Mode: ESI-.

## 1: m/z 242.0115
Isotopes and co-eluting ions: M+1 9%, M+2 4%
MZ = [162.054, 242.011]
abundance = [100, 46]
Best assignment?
Likely formula C9H9NO5S ([M-H]-, ion C9H8NO5S-). Likely class: Organic sulfuric acids and derivatives. Confidence 0.99. RT 1.2 min. CE 30.
Annotated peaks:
- 242.011 C9H8NO5S- (precursor)
- 162.054 C9H8NO2- (loss of SO3)

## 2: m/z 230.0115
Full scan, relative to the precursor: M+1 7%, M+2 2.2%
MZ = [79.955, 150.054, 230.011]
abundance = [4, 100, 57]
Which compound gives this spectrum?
Ion formula C8H8NO5S-; adduct and structure open. Likely class: Organic sulfuric acids and derivatives. Confidence 0.92. RT 1.5 min. CE 30.
Annotated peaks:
- 230.011 C8H8NO5S- (precursor)
- 150.054 C8H8NO2- (loss of SO3)

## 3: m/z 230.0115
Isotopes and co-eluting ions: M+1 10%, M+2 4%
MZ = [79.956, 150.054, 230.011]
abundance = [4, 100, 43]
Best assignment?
Best structure, with high confidence: Paracetamol sulfate, CC(=O)Nc1ccc(OS(=O)(=O)O)cc1 (C8H9NO5S, [M-H]-). Confidence 0.96. RT 1.6 min. CE 30.
Annotated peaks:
- 230.011 C8H8NO5S- (precursor)
- 150.054 C8H8NO2- (piece *Oc1ccc(NC(C)=O)cc1)
Chance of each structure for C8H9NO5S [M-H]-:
- Paracetamol sulfate, CC(=O)Nc1ccc(OS(=O)(=O)O)cc1 (96%)
- something else (4%)

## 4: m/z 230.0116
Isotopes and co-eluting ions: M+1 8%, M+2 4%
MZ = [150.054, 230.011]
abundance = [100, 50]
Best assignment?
Best structure, with high confidence: Paracetamol sulfate, CC(=O)Nc1ccc(OS(=O)(=O)O)cc1 (C8H9NO5S, [M-H]-). Confidence 0.96. RT 1.7 min. CE 30.
Annotated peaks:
- 230.011 C8H8NO5S- (precursor)
- 150.054 C8H8NO2- (piece *Oc1ccc(NC(C)=O)cc1)
Chance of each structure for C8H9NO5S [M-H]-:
- Paracetamol sulfate, CC(=O)Nc1ccc(OS(=O)(=O)O)cc1 (96%)
- something else (4%)

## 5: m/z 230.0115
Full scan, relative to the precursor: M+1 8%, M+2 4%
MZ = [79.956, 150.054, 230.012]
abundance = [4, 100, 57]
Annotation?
Best structure, with high confidence: Paracetamol sulfate, CC(=O)Nc1ccc(OS(=O)(=O)O)cc1 (C8H9NO5S, [M-H]-). Confidence 0.96. RT 1.7 min. CE 30.
Annotated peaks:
- 230.012 C8H8NO5S- (precursor)
- 150.054 C8H8NO2- (piece *Oc1ccc(NC(C)=O)cc1)
Chance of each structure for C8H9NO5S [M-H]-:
- Paracetamol sulfate, CC(=O)Nc1ccc(OS(=O)(=O)O)cc1 (96%)
- something else (4%)

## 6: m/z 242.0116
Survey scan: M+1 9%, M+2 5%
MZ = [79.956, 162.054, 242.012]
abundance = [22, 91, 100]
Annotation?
Likely formula C9H9NO5S ([M-H]-, ion C9H8NO5S-). Likely class: Organic sulfuric acids and derivatives. Confidence 1.00. RT 1.8 min. CE 30.
Annotated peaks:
- 242.012 C9H8NO5S- (precursor)
- 162.054 C9H8NO2- (loss of SO3)

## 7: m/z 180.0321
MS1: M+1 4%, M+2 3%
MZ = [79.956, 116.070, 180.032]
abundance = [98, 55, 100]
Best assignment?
Likely formula C5H11NO4S ([M-H]-, ion C5H10NO4S-). Likely class: Organic sulfonic acids and derivatives. Confidence 0.98. RT 2.0 min. CE 30.
Annotated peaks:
- 180.032 C5H10NO4S- (precursor)
- 116.070 C5H10NO2- (loss of O2S)
Chance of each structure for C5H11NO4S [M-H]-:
- Acamprosate, CC(=O)NCCCS(=O)(=O)O (44%)
- 2-(propanoylamino)ethanesulfonic acid, CCC(=O)NCCS(=O)(=O)O (9%)
- something else (47%)

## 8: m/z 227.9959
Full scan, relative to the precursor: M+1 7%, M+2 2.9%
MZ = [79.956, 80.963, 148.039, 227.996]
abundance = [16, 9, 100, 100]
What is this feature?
Likely formula C8H7NO5S ([M-H]-, ion C8H6NO5S-). Confidence 1.00. RT 2.1 min. CE 30.
Annotated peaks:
- 227.996 C8H6NO5S- (precursor)
- 148.039 C8H6NO2- (loss of SO3)
- 80.963 HO3S-
Chance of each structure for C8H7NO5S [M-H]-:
- (2-oxo-1,3-dihydroindol-5-yl) hydrogen sulfate, O=C1Cc2cc(OS(=O)(=O)O)ccc2N1 (24%)
- (5-hydroxy-1H-indol-6-yl) hydrogen sulfate, O=S(=O)(O)Oc1cc2[nH]ccc2cc1O (6%)
- 5,6-dihydroxyindole-1-sulfonic acid, O=S(=O)(O)n1ccc2cc(O)c(O)cc21 (5%)
- something else (65%)

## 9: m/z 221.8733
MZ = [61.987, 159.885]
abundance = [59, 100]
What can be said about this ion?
No annotation. RT 2.2 min. CE 30.

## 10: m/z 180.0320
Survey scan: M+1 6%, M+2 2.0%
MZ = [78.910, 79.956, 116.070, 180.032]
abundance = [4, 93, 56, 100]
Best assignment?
Likely formula C5H11NO4S ([M-H]-, ion C5H10NO4S-). Confidence 0.98. RT 2.2 min. CE 30.
Annotated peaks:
- 180.032 C5H10NO4S- (precursor)
- 116.070 C5H10NO2- (loss of O2S)
Chance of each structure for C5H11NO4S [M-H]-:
- CC(C)C(N)C(=O)S(=O)(=O)O (in silico) (19%)
- diethylamino(oxo)methanesulfonic acid, CCN(CC)C(=O)S(=O)(=O)O (5%)
- Acamprosate, CC(=O)NCCCS(=O)(=O)O (4%)
- something else (72%)

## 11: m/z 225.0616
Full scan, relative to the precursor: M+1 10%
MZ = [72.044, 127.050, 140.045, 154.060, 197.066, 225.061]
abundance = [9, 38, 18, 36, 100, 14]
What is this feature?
Ion formula C8H9N4O4-; adduct and structure open. Likely class: Organonitrogen compounds. Confidence 1.00. RT 2.3 min. CE 30.
Annotated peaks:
- 225.061 C8H9N4O4- (precursor)
- 197.066 C7H9N4O3- (loss of CO)
- 154.060 C6H8N3O2- (loss of C2HNO2)
- 140.045 C5H6N3O2- (loss of C3H3NO2)
- 127.050 C5H7N2O2- (loss of C3H2N2O2)
- 72.044 C3H6NO-

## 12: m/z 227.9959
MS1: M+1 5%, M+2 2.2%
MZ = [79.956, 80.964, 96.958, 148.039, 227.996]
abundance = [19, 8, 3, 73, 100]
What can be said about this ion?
Likely formula C8H7NO5S ([M-H]-, ion C8H6NO5S-). Confidence 0.99. RT 2.3 min. CE 30.
Annotated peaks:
- 227.996 C8H6NO5S- (precursor)
- 148.039 C8H6NO2- (loss of SO3)
- 96.958 HO4S-
- 80.964 HO3S-
Chance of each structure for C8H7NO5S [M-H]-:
- (2-oxo-1,3-dihydroindol-5-yl) hydrogen sulfate, O=C1Cc2cc(OS(=O)(=O)O)ccc2N1 (24%)
- (5-hydroxy-1H-indol-6-yl) hydrogen sulfate, O=S(=O)(O)Oc1cc2[nH]ccc2cc1O (6%)
- 5,6-dihydroxyindole-1-sulfonic acid, O=S(=O)(O)n1ccc2cc(O)c(O)cc21 (5%)
- something else (65%)

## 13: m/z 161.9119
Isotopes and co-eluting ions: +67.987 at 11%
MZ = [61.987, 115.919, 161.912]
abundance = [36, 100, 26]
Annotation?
Unknown. RT 2.3 min. CE 30.

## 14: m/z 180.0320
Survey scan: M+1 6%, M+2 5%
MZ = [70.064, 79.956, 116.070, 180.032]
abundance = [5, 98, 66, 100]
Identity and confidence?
Likely formula C5H11NO4S ([M-H]-, ion C5H10NO4S-). Confidence 0.98. RT 2.3 min. CE 30.
Annotated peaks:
- 180.032 C5H10NO4S- (precursor)
- 116.070 C5H10NO2- (loss of O2S)
- 70.064 C4H8N-
Chance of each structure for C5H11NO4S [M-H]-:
- CC(C)C(N)C(=O)S(=O)(=O)O (in silico) (19%)
- diethylamino(oxo)methanesulfonic acid, CCN(CC)C(=O)S(=O)(=O)O (5%)
- Acamprosate, CC(=O)NCCCS(=O)(=O)O (4%)
- something else (72%)

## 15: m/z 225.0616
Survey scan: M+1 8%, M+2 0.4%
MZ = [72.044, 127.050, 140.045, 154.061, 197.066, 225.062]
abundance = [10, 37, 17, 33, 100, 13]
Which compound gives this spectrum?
Ion formula C8H9N4O4-; adduct and structure open. Likely class: Organonitrogen compounds. Confidence 1.00. RT 2.4 min. CE 30.
Annotated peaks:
- 225.062 C8H9N4O4- (precursor)
- 197.066 C7H9N4O3- (loss of CO)
- 154.061 C6H8N3O2- (loss of C2HNO2)
- 140.045 C5H6N3O2- (loss of C3H3NO2)
- 127.050 C5H7N2O2- (loss of C3H2N2O2)
- 72.044 C3H6NO-

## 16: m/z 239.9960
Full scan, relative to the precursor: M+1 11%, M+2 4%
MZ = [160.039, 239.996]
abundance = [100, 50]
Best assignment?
Likely formula C9H7NO5S ([M-H]-, ion C9H6NO5S-). Confidence 0.91. RT 3.0 min. CE 30.
Annotated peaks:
- 239.996 C9H6NO5S- (precursor)
- 160.039 C9H6NO2- (loss of SO3)
Chance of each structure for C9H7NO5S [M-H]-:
- (2-oxo-1H-quinolin-8-yl) hydrogen sulfate, O=c1ccc2cccc(OS(=O)(=O)O)c2[nH]1 (11%)
- (8-hydroxyquinolin-5-yl) hydrogen sulfate, O=S(=O)(O)Oc1ccc(O)c2ncccc12 (3%)
- something else (86%)

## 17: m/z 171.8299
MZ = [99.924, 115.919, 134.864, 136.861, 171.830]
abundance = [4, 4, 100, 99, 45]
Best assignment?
No annotation. RT 3.0 min. CE 30.

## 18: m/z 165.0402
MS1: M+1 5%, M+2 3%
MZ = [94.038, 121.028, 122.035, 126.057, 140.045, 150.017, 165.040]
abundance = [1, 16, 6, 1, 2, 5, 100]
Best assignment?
Likely formula C6H6N4O2 ([M-H]-, ion C6H5N4O2-). Confidence 0.90. RT 3.4 min. CE 30.
Annotated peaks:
- 165.040 C6H5N4O2- (precursor)
- 122.035 C5H4N3O- (loss of HNCO)
- 94.038 C4H4N3- (loss of C2HNO2)
Chance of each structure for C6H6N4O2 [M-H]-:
- 7-methylxanthine, Cn1cnc2nc(O)nc(O)c21 (27%)
- 3-Methylxanthine, Cn1c(=O)[nH]c(=O)c2[nH]cnc21 (4%)
- something else (69%)

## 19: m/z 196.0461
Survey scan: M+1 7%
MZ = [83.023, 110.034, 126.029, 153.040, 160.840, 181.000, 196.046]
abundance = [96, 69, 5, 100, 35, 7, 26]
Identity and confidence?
Formula C6H7N5O3 ([M-H]-), rings plus double bonds: 6. No structure assigned. RT 3.5 min. CE 30.
Annotated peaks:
- 196.046 C6H6N5O3- (precursor)
- 153.040 C5H5N4O2- (loss of HNCO)
- 126.029 C4H4N3O2- (loss of C2H2N2O)
- 110.034 C4H4N3O- (loss of C2H2N2O2)
- 83.023 C3H3N2O-

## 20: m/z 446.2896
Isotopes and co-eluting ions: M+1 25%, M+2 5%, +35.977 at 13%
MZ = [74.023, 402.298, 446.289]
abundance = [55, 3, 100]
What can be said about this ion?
Likely formula C26H41NO5 ([M-H]-, ion C26H40NO5-). Likely class: Steroids and steroid derivatives. Confidence 0.90. RT 3.6 min. CE 30.
Annotated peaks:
- 446.289 C26H40NO5- (precursor)
- 402.298 C25H40NO3- (loss of CO2)
- 74.023 C2H4NO2-

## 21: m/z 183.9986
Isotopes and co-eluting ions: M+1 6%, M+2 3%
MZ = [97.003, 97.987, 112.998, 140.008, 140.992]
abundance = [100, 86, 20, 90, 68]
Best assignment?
Likely formula C5H3N3O5 ([M-H]-, ion C5H2N3O5-). Confidence 0.98. RT 4.4 min. CE 30.
Annotated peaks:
- 140.992 C4HN2O4- (loss of HNCO)
- 140.008 C4H2N3O3- (loss of CO2)
- 112.998 C3HN2O3- (loss of C2HNO2)
- 97.987 C3NO3- (loss of C2H2N2O2)
- 97.003 C3HN2O2- (loss of C2HNO3)
Chance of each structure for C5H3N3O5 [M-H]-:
- O=C=NC1(O)C(=O)NC(=O)NC1=O (in silico) (7%)
- O=C1NC(=O)C2(N1)OC(=O)NC2=O (in silico) (3%)
- something else (90%)

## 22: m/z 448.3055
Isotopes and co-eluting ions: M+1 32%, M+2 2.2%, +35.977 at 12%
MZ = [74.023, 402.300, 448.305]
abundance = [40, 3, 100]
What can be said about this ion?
Ion formula C26H42NO5-; adduct and structure open. Likely class: Steroids and steroid derivatives. Confidence 1.00. RT 4.4 min. CE 30.
Annotated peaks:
- 448.305 C26H42NO5- (precursor)
- 402.300 C25H40NO3- (loss of CH2O2)
- 74.023 C2H4NO2-

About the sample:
Organism: Homo sapiens
Mass spectrometer: Thermo Q Exactive Plus Orbitrap
Study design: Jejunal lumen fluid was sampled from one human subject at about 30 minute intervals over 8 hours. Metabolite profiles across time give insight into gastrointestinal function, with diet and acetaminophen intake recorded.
Method: HILIC, negative mode
Material: jejunum lumen supernatant
Time: time point 19
This injection: factor: Time point 19
Dataset: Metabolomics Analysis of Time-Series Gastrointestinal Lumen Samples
